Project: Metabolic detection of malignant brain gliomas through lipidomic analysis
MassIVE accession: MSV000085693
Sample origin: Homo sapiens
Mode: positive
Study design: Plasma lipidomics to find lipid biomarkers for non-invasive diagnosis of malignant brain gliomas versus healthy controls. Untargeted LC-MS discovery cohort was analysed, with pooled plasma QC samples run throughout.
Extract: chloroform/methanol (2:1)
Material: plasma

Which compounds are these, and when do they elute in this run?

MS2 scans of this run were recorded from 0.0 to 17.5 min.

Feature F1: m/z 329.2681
279.2318: 999 [C18H31O2+ (CH6O2 lost)]
81.0705: 916 [C6H9+]
95.0860: 794 [C7H11+]
67.0549: 643 [C5H7+]
109.1015: 383 [C8H13+]
195.1379: 290
69.0706: 286 [C5H9+]
123.1170: 256 [C9H15+]
93.0704: 238 [C7H9+]
83.0861: 235 [C6H11+]
71.0862: 227 [C5H11+]
311.2585: 218 [C19H35O3+ (H2O lost)]
97.1016: 206 [C7H13+]
85.1017: 200 [C6H13+]
-> C19H37O4+; most likely C19H36O4 as [M+H]+. No structure assigned. (p = 0.83). Observed at 1.2 min.

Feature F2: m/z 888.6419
184.0733: 999
86.0970: 189 [C5H12N+]
830.5904: 105 [C49H83O8P+•]
125.0000: 95 [C2H6O4P+]
-> phosphatidylcholine; PC 44:7; C52H90NO8P; [M+H]+. Sum composition; the individual chains are not resolved. Observed at 4.2 min.

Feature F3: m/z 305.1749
113.0601: 999 [C6H9O2+]
105.0340: 526 [C7H5O+]
114.0634: 198
57.0707: 130 [C4H9+]
305.1743: 99 [C18H25O4+ precursor]
69.0344: 85 [C4H5O+]
91.9294: 44
-> Ion formula C18H25O4+; adduct and structure open. (p = 0.99). Observed at 3.0 min.

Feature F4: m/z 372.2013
141.0183: 999 [C6H5O4+]
74.0971: 930
137.0962: 701 [C9H13O+]
179.1430: 697 [C12H19O+]
194.0659: 556 [C6H12NO6+]
59.0612: 372
95.0496: 284 [C6H7O+]
95.0132: 192 [C5H3O2+]
85.0291: 188 [C4H5O2+]
191.1429: 165 [C13H19O+]
116.1436: 151
319.1535: 148 [C18H23O5+ (2 H2O + NH3 lost)]
113.0236: 119 [C5H5O3+]
158.0448: 103 [C6H8NO4+]
-> Ion formula C18H30NO7+; adduct and structure open. (p = 0.99). Observed at 0.8 min.

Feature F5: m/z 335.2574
93.0705: 999 [C7H9+]
81.0706: 891 [C6H9+]
95.0860: 803 [C7H11+]
67.0550: 761 [C5H7+]
107.0859: 757 [C8H11+]
303.2317: 730 [C18H32NaO2+ (CH4O lost)]
101.0602: 697 [C5H9O2+]
335.2555: 624 [C19H36NaO3+ precursor]
129.0550: 572 [C6H9O3+]
105.0702: 533 [C8H9+]
121.1015: 530 [C9H13+]
285.2214: 525
317.2479: 506 [C19H34NaO2+ (H2O lost)]
79.0549: 459 [C6H7+]
-> Ion formula C19H36NaO3+; adduct and structure open. Another ion of the same compound would help confirm this. (p = 0.91). Observed at 1.4 min.

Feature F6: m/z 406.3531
406.3526: 999 [C22H48NO5+ precursor]
300.2896: 375 [C18H38NO2+]
344.3158: 176 [C20H42NO3+ (C2H6O2 lost)]
70.0658: 104 [C4H8N+]
256.2632: 93 [C16H34NO+]
146.1175: 63 [C7H16NO2+]
132.1020: 57 [C6H14NO2+]
301.2930: 51
88.0763: 41 [C4H10NO+]
345.3191: 31
86.0970: 29 [C5H12N+]
84.0813: 22 [C5H10N+]
212.2365: 20 [C14H30N+]
57.0707: 20 [C4H9+]
-> Ion formula C22H48NO5+; adduct and structure open. Class: Organonitrogen compounds. (p = 0.98). Observed at 0.9 min.

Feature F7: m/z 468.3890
89.0603: 999
283.1751: 852 [C12H27O7+]
133.0861: 466
177.1121: 134
59.0612: 93
284.1783: 75
-> C24H54NO7+; most likely C24H50O7 as [M+NH4]+. No structure assigned. (p = 0.98). Observed at 1.5 min.
Ranked candidates for C24H50O7 [M+NH4]+: Hexaethylene glycol monododecyl ether, CCCCCCCCCCCCOCCOCCOCCOCCOCCOCCO, p=18%; CCCCCCCCCCC(C)OCCOCCOCCOCCOCCOCCO (in silico), p=5%; CC(C)CC(C)CC(CC(C)C)OCCOCCOCCOCCOCCOCCO, p=4%; something else, p=73%

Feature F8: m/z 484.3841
89.0603: 999 [C4H9O2+]
59.0612: 802
467.3584: 445 [C24H51O8+ (NH3 lost)]
133.0861: 361 [C6H13O3+]
85.1018: 327 [C6H13+]
71.0863: 297 [C5H11+]
57.0707: 241 [C4H9+]
88.1127: 227
327.2009: 143 [C14H31O8+]
177.1119: 121 [C8H17O4+]
484.3848: 121 [C24H54NO8+ precursor]
119.0858: 84 [C9H11+]
73.0655: 80 [C4H9O+]
468.3647: 78
-> Ion formula C24H54NO8+; adduct and structure open. (p = 1.00). Observed at 1.2 min.

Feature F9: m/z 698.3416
59.0612: 999 [C2H7N2+]
653.2808: 363 [C35H38FN8O2S+ (C2H7N lost)]
99.0269: 251 [C5H7S+]
597.2170: 234 [C31H30FN8O2S+]
541.1588: 187 [C27H22FN8O2S+]
698.3375: 181 [C37H45FN9O2S+ precursor]
310.2827: 164
309.2792: 128
329.0975: 95
654.2818: 95
60.0645: 83
91.9357: 45
409.0637: 44
-> Level 4: C37H44FN9O2S | [M+H]+. Observed at 2.5 min.

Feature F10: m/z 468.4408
468.4410: 999 [C29H58NO3+ precursor]
368.3521: 513 [C23H46NO2+]
311.2941: 453 [C20H39O2+]
102.0918: 263 [C5H12NO+]
62.0608: 166 [C2H8NO+]
85.0654: 103 [C5H9O+]
369.3553: 82
328.3208: 81 [C20H42NO2+]
84.0814: 60 [C5H10N+]
312.2974: 55
57.0707: 51 [C4H9+]
81.0704: 44 [C6H9+]
123.1172: 43 [C9H15+]
59.0611: 32
-> C29H58NO3+; most likely C29H57NO3 as [M+H]+. No structure assigned. (p = 0.95). Observed at 4.1 min.
Ranked candidates for C29H57NO3 [M+H]+: CCCCCCCCCCCCCCCCCC(=O)OCCN1C(C)(C)CC(O)CC1(C)C, p=49%; something else, p=51%

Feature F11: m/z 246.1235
228.1130: 999 [C13H14N3O+ (H2O lost)]
83.0610: 482 [C4H7N2+]
204.1132: 440 [C11H14N3O+ (C2H2O lost)]
104.0499: 392 [C7H6N+]
246.1236: 227 [C13H16N3O2+ precursor]
127.0157: 106
229.1163: 100
159.0917: 94 [C10H11N2+ (C3H5NO2 lost)]
56.0503: 66 [C3H6N+]
187.0863: 59 [C11H11N2O+ (*c1c(C)n(C)n(-c2ccccc2)c1=O)]
94.0656: 50 [C6H8N+]
-> [M+H]+, C13H15N3O2, CC(=O)Nc1c(C)n(C)n(-c2ccccc2)c1=O, 4-Acetamidoantipyrine [level 2] A positional isomer or stereoisomer could give the same spectrum. Observed at 0.6 min.

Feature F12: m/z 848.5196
184.0734: 999
86.0970: 347 [C5H12N+]
629.4758: 200
125.0001: 113
789.4452: 87 [C45H67NaO8P+ (C3H9N lost)]
146.9819: 83 [C2H5NaO4P+]
665.4520: 78
630.4762: 69
185.0768: 66
-> Ion formula C48H76NNaO8P+; adduct and structure open. Class: Glycerophospholipids. Another ion of the same compound would help confirm this. (p = 0.94). Observed at 3.4 min.

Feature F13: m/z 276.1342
276.1341: 999 [C14H18N3O3+ precursor]
56.0503: 979 [C3H6N+]
244.1078: 53 [C13H14N3O2+ (CH4O lost)]
-> Ion formula probably C14H18N3O3+. Class: Azoles. (p = 0.67). Observed at 0.6 min.

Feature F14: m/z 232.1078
214.0975: 999 [C12H12N3O+ (H2O lost)]
83.0610: 909 [C4H7N2+]
232.1080: 833 [C12H14N3O2+ precursor]
104.0499: 701 [C7H6N+]
204.1132: 643 [C11H14N3O+ (CO lost)]
56.0503: 457 [C3H6N+]
159.0918: 160 [C10H11N2+ (C2H3NO2 lost)]
187.0867: 149 [C11H11N2O+ (CH3NO lost)]
94.0657: 132 [C6H8N+]
85.0291: 108
85.0766: 103 [C4H9N2+]
215.1010: 88
84.0814: 60
173.0704: 54 [C10H9N2O+ (C2H5NO lost)]
-> [M+H]+, C12H13N3O2, Cc1c(NC=O)c(=O)n(-c2ccccc2)n1C, 4-Formylaminoantipyrine [level 2] Regioisomers cannot be ruled out by MS2. Observed at 0.7 min.

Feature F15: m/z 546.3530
104.1075: 999 [C5H14NO+]
546.3502: 506 [C26H54NNaO7P+ precursor]
487.2798: 489 [C23H45NaO7P+ (C3H9N lost)]
146.9818: 220 [C2H5NaO4P+]
86.0971: 201 [C5H12N+]
341.3046: 96 [C21H41O3+]
488.2825: 81
59.0612: 48
-> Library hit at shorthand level: LPC 18:0 | C26H54NO7P | [M+Na]+. Observed at 2.1 min.

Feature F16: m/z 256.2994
256.3001: 999 [C17H38N+ precursor]
60.0816: 101 [C3H10N+]
57.0707: 26 [C4H9+]
88.0764: 22
71.0863: 17 [C5H11+]
141.0006: 12
95.0860: 9
85.1016: 9 [C6H13+]
109.1017: 8
58.0661: 8 [C3H8N+]
70.0658: 6
215.1646: 6
121.1013: 5
81.0706: 5
-> Ion formula C17H38N+; adduct and structure open. (p = 1.00). Observed at 1.1 min.

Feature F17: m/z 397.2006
119.0858: 999 [C9H11+]
59.0612: 170
85.0290: 115 [C4H5O2+]
135.0806: 93 [C9H11O+]
133.0650: 92 [C9H9O+]
107.0859: 68 [C8H11+]
120.0891: 58
-> Ion formula C24H29O5+; adduct and structure open. (p = 0.96). Observed at 1.1 min.
Ranked candidates for C24H30O6 [M+H-H2O]+: Dimethyldibenzylidene sorbitol, Cc1ccc(C2OC3COC(c4ccc(C)c(C)c4)OC3C(C(O)CO)O2)cc1C, p=21%; Cc1ccc(C)c(C2OC3COC(c4cc(C)ccc4C)OC3C(C(O)CO)O2)c1, p=7%; something else, p=72%

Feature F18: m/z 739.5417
184.0734: 999
556.4699: 452
86.0970: 305 [C5H12N+]
739.5345: 287 [C39H77N2NaO7P+ precursor]
557.4739: 137
680.4649: 109 [C36H68NNaO7P+ (C3H9N lost)]
102.1282: 108 [C6H16N+]
125.0000: 99
146.9822: 76 [C2H5NaO4P+]
59.0612: 60 [C2H7N2+]
-> Ion formula C39H77N2NaO7P+; adduct and structure open. (p = 0.96). Observed at 3.4 min.

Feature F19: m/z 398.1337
127.0156: 999 [C2H8O4P+]
227.0678: 627 [C7H16O6P+]
353.0760: 427 [C9H23O10P2+ (C2H7N lost)]
83.0498: 170 [C5H7O+]
197.0574: 110 [C6H14O5P+]
179.0467: 92 [C6H12O4P+]
71.0499: 77 [C4H7O+]
228.0712: 42
-> C11H30NO10P2+; most likely C11H26O10P2 as [M+NH4]+. No structure assigned. (p = 0.92). Observed at 0.6 min.
Ranked candidates for C11H26O10P2 [M+NH4]+: CCOP(=O)(OCC)OCC(CO)(CO)COP(=O)(OC)OC (in silico), p=22%; something else, p=78%

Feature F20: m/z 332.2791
256.2269: 999 [C15H30NO2+ (C3H8O2 lost)]
270.2425: 439 [C16H32NO2+ (C2H6O2 lost)]
88.0399: 150 [C3H6NO2+]
257.2299: 99
102.0554: 55 [C4H8NO2+]
271.2461: 48
-> C18H38NO4+; most likely C18H37NO4 as [M+H]+. No structure assigned. Class: Carboxylic acids and derivatives. (p = 0.92). Observed at 1.7 min.

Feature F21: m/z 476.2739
104.1074: 999 [C5H14NO+]
417.2013: 590 [C18H35NaO7P+ (C3H9N lost)]
476.2744: 567 [C21H44NNaO7P+ precursor]
146.9818: 233 [C2H5NaO4P+]
86.0970: 218 [C5H12N+]
59.0612: 207
271.2264: 142 [C16H31O3+]
418.2052: 75
189.0309: 52
245.0941: 52
431.2200: 42 [C19H37NaO7P+ (C2H7N lost)]
-> Ion formula C21H44NNaO7P+; adduct and structure open. (p = 0.93). Observed at 1.0 min.

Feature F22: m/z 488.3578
89.0602: 999
471.3318: 901 [C26H47O7+ (NH3 lost)]
74.0971: 634
121.0650: 566 [C8H9O+]
359.2062: 551 [C18H31O7+]
133.0860: 462
119.0858: 430 [C9H11+]
57.0707: 387 [C4H9+]
165.0910: 330 [C10H13O2+]
488.3580: 278 [C26H50NO7+ precursor]
277.2162: 245
133.0650: 238 [C9H9O+]
59.0612: 230
233.1896: 200 [C16H25O+]
-> Ion formula C26H50NO7+; adduct and structure open. (p = 1.00). Observed at 1.2 min.

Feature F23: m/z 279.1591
149.0233: 999 [C8H5O3+]
97.0054: 153
82.9899: 118
183.0417: 112
83.0497: 104 [C5H7O+]
71.0498: 96 [C4H7O+]
201.0520: 84
119.0705: 77 [C5H11O3+]
150.0266: 64
101.0601: 64 [C5H9O2+]
215.0676: 59
197.0573: 51
57.0707: 44 [C4H9+]
-> C16H23O4+; most likely C16H22O4 as [M+H]+. No structure assigned. Class: Benzene and substituted derivatives. (p = 0.91). Observed at 0.6 min.
Ranked candidates for C16H22O4 [M+H]+: Dibutyl phthalate, CCCCOC(=O)c1ccccc1C(=O)OCCCC, p=26%; Octyl hydrogen phthalate, CCCCCCCCOC(=O)c1ccccc1C(=O)O, p=9%; Diisobutyl phthalate, CC(C)COC(=O)c1ccccc1C(=O)OCC(C)C, p=7%; Butyl isobutyl phthalate, CCCCOC(=O)c1ccccc1C(=O)OCC(C)C, p=4%; something else, p=54%

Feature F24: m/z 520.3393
184.0734: 999
104.1074: 767 [C5H14NO+]
520.3400: 452 [C26H51NO7P+ precursor]
86.0970: 292 [C5H12N+]
125.0000: 112 [C2H6O4P+]
60.0816: 92 [C3H10N+]
59.0612: 87
502.3271: 54
95.0862: 46 [C7H11+]
88.1126: 40 [C5H14N+]
-> C26H51NO7P+; most likely C26H50NO7P as [M+H]+. No structure assigned. Class: Glycerophospholipids. (p = 0.97). Observed at 1.5 min.

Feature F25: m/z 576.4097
89.0603: 999 [C4H9O2+]
576.4100: 606 [C30H58NO9+ precursor]
559.3842: 597 [C30H55O9+ (NH3 lost)]
133.0861: 564 [C6H13O3+]
121.0650: 369 [C8H9O+]
57.0707: 357 [C4H9+]
277.2161: 319 [C18H29O2+]
233.1898: 289 [C16H25O+]
59.0612: 235
184.0734: 196
165.0910: 180 [C10H13O2+]
147.0805: 155 [C10H11O+]
177.1124: 151 [C8H17O4+]
447.2592: 148 [C22H39O9+]
-> Ion formula C30H58NO9+; adduct and structure open. (p = 1.00). Observed at 1.1 min.

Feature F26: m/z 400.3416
85.0290: 999 [C4H5O2+]
400.3419: 464 [C23H46NO4+ precursor]
59.0612: 132
60.0816: 90 [C3H10N+]
-> Ion formula C23H46NO4+; adduct and structure open. Class: Fatty Acyls. (p = 1.00). Observed at 1.5 min.

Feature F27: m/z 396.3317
89.0603: 999 [C4H9O2+]
59.0612: 802
379.3052: 671 [C20H43O6+ (NH3 lost)]
133.0861: 400 [C6H13O3+]
71.0863: 270 [C5H11+]
85.1018: 249 [C6H13+]
239.1488: 189 [C10H23O6+]
57.0707: 151 [C4H9+]
119.0858: 141 [C9H11+]
380.3089: 126
177.1122: 90 [C8H17O4+]
133.0651: 71 [C9H9O+]
229.2158: 68
73.0654: 47 [C4H9O+]
-> C20H46NO6+; most likely C20H42O6 as [M+NH4]+. No structure assigned. (p = 0.95). Observed at 1.2 min.
Ranked candidates for C20H42O6 [M+NH4]+: 2-[2-[2-[2-(2-decoxyethoxy)ethoxy]ethoxy]ethoxy]ethanol, CCCCCCCCCCOCCOCCOCCOCCOCCO, p=52%; CCCCC(C)CCCCOCCOCCOCCOCCOCCO, p=6%; CCCCCCC(C)CCOCCOCCOCCOCCOCCO, p=5%; CC(C)CCCCCCCOCCOCCOCCOCCOCCO, p=4%; CCCCCC(C)CCCOCCOCCOCCOCCOCCO, p=4%; something else, p=29%

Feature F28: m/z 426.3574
85.0290: 999 [C4H5O2+]
426.3578: 562 [C25H48NO4+ precursor]
89.0603: 145
60.0816: 99 [C3H10N+]
133.0861: 79
239.1488: 53
240.1520: 48
-> Level 3: CAR 18:1 | C25H47NO4 | [M+H]+. The chain is known only by its carbons and double bonds. Observed at 1.5 min.

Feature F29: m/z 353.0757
127.0156: 999 [C2H8O4P+]
227.0677: 400 [C7H16O6P+]
83.0497: 153 [C5H7O+]
103.0758: 88 [C5H11O2+]
179.0467: 82 [C6H12O4P+]
71.0499: 73 [C4H7O+]
197.0572: 70 [C6H14O5P+]
353.0759: 48 [C9H23O10P2+ precursor]
-> C9H23O10P2+; most likely C9H22O10P2 as [M+H]+. No structure assigned. (p = 0.92). Observed at 0.6 min.
Ranked candidates for C9H22O10P2 [M+H]+: COP(=O)(OC)OCC(CO)(CO)COP(=O)(OC)OC (in silico), p=21%; something else, p=79%
